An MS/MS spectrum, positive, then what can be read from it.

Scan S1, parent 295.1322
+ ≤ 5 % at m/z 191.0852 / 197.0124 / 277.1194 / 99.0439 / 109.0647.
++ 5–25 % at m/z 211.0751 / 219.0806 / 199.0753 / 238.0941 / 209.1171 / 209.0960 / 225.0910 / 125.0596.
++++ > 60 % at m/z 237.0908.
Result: Composition C19H19O3+; not identified further. tR 3.4 min.
Assigned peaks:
  237.0908 C16H13O2+
  225.0910 C15H13O2+
  219.0806 C16H11O+
  211.0751 C14H11O2+
  209.0960 C15H13O+
  199.0753 C13H11O2+
  191.0852 C15H11+
  125.0596 C7H9O2+

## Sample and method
Species: Homo sapiens
Instrument: Q Exactive
Preparation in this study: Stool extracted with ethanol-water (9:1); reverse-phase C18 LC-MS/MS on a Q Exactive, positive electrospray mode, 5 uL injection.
Treatment: sleep restriction/sleep loss
Material: stool
Extract: ethanol-water (9:1)
Time: visit 1
Method: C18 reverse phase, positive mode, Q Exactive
Data set: ONR Primary - Stool
